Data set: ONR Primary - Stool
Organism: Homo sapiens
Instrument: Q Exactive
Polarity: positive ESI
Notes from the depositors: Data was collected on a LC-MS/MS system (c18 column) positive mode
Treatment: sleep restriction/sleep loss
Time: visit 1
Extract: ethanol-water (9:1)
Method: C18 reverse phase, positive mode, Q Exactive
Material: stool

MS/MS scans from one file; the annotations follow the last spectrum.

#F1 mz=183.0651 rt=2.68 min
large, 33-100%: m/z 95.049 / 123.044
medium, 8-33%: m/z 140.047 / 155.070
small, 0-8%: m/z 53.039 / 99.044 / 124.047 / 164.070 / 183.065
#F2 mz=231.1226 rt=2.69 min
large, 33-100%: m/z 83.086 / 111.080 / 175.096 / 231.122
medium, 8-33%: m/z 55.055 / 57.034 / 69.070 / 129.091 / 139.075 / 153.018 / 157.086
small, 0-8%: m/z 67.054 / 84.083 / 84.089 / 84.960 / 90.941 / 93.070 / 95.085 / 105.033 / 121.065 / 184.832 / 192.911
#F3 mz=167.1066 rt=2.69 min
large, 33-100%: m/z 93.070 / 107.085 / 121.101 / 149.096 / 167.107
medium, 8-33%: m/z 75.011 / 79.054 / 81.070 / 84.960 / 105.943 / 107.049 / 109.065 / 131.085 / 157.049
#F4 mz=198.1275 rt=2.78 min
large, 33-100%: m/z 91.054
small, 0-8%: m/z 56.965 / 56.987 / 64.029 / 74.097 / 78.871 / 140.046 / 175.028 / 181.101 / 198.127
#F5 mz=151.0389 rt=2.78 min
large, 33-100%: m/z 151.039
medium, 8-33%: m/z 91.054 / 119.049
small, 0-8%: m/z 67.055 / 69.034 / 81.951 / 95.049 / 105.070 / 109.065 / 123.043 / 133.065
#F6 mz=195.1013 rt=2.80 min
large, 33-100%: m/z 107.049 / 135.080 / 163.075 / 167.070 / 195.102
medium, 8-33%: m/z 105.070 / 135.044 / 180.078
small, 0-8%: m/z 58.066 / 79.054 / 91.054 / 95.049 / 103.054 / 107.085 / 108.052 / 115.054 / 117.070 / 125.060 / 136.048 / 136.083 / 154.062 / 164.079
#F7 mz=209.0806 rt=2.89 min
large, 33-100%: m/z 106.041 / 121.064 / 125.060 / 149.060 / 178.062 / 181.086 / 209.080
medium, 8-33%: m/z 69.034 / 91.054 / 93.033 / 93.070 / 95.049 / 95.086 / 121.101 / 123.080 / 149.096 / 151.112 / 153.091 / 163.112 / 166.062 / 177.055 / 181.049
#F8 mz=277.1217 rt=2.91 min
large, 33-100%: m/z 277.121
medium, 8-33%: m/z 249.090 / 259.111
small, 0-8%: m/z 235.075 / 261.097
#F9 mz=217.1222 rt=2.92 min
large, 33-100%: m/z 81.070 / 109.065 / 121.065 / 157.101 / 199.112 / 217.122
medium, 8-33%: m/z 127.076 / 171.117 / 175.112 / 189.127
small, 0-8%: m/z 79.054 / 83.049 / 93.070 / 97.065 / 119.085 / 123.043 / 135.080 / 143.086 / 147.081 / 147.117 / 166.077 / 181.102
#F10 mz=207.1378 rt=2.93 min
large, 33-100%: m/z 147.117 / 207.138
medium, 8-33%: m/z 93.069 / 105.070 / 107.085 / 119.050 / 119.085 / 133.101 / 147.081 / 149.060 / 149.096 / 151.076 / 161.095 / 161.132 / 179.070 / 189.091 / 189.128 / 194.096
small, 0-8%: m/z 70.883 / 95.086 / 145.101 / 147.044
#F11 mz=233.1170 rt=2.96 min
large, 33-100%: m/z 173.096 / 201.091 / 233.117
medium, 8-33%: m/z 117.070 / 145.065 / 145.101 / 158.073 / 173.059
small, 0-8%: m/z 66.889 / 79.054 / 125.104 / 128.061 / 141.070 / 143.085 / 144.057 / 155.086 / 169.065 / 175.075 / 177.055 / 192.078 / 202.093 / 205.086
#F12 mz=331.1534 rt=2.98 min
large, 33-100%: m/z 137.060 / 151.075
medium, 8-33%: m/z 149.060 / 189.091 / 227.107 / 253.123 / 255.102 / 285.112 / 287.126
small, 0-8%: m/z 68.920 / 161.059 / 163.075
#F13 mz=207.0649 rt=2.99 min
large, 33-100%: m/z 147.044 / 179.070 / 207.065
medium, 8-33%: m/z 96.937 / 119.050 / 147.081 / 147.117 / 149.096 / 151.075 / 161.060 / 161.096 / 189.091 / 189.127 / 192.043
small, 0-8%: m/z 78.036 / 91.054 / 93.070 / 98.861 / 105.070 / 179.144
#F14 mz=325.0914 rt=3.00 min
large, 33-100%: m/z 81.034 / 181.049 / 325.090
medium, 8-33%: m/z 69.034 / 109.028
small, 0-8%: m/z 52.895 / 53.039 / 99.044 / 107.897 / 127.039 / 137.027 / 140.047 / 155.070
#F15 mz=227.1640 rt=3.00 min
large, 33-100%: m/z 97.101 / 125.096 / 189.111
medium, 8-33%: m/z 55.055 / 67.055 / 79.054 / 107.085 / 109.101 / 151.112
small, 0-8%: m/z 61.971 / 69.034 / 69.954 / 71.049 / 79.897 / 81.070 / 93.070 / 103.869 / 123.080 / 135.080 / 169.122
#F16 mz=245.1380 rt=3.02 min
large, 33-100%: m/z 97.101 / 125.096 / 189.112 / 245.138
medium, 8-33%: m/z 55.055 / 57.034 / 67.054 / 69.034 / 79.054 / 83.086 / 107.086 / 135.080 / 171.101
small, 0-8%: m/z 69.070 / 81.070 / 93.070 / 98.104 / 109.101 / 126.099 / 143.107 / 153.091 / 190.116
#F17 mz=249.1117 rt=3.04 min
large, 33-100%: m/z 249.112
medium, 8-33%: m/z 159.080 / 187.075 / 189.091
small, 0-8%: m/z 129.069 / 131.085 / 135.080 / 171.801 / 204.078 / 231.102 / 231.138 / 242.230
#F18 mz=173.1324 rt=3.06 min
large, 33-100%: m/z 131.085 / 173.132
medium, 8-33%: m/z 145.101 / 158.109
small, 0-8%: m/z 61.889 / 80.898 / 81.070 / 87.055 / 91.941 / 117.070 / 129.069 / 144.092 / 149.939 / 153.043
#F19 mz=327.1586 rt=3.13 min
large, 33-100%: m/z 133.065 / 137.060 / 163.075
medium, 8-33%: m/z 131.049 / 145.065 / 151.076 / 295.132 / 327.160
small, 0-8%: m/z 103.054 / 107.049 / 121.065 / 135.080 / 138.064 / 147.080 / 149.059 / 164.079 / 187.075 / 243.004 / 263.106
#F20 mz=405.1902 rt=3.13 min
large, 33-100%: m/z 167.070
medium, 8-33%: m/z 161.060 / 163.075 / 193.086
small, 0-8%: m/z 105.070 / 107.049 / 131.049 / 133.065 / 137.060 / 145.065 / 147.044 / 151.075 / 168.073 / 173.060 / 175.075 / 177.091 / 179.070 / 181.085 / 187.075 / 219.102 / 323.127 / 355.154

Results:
F1 (183.0651): [M+H]+, C9H10O4, COc1cc(C=O)cc(OC)c1O, Syringaldehyde [level 2]
F2 (231.1226): The ion is C11H19O5+.
Ranked candidates for C11H18O5 [M+H]+: 0.24 8-(oxiran-2-ylmethoxy)-8-oxooctanoic acid, O=C(O)CCCCCCC(=O)OCC1CO1; 0.03 O=C1CCCCCCC(=O)OC(CO)CO1 (in silico); 0.73 something else
F3 (167.1066): The ion is C10H15O2+.
F4 (198.1275): The ion is C14H16N+.
F5 (151.0389): The ion is C8H7O3+.
F6 (195.1013): Ion C11H15O3+, likely [M+H]+ of C11H14O3; structure open.
Ranked candidates for C11H14O3 [M+H]+: 0.46 2,6-Dimethoxy-4-(1-propenyl)phenol, CC=Cc1cc(OC)c(O)c(OC)c1; 0.07 COc1cc2c(c(OC)c1O)CCC2; 0.03 2,4-dimethoxy-6-[(E)-prop-1-enyl]phenol, CC=Cc1cc(OC)cc(OC)c1O; 0.44 something else
F7 (209.0806): The ion is C11H13O4+.
F8 (277.1217): The ion is C19H17O2+.
F9 (217.1222): The ion is C14H17O2+.
F10 (207.1378): The ion is C13H19O2+.
F11 (233.1170): The ion is C14H17O3+.
F12 (331.1534): The ion is C19H23O5+.
F13 (207.0649): The ion is C11H11O4+.
F14 (325.0914): The ion is C15H17O8+.
Ranked candidates for C15H20O10 [M+H-2H2O]+: 0.28 COc1cc(C(=O)OCC2OC(O)C(O)C(O)C2O)cc(OC)c1O; 0.72 something else
F15 (227.1640): The ion is C13H23O3+.
F16 (245.1380): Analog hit: Diethyl 2-methyl-3-oxosuccinate | CCOC(=O)C(=O)C(C)C(=O)OCC | [M+H]+ | delta +42.0470 | +C3H6. So [M+H]+ of C12H20O5. The link is tentative.
F17 (249.1117): The ion is C14H17O4+.
F18 (173.1324): The ion is C13H17+.
F19 (327.1586): The ion is C20H23O4+.
Ranked candidates: 0.30 Secoisolariciresinol, COc1cc(CC(CO)C(CO)Cc2ccc(O)c(OC)c2)ccc1O as [M+H-2H2O]+; 0.03 COc1ccc2c(c1)CC(C1COc3ccc(OC)cc3C1)CO2 as [M+H]+; 0.67 something else
F20 (405.1902): The ion is C22H29O7+.
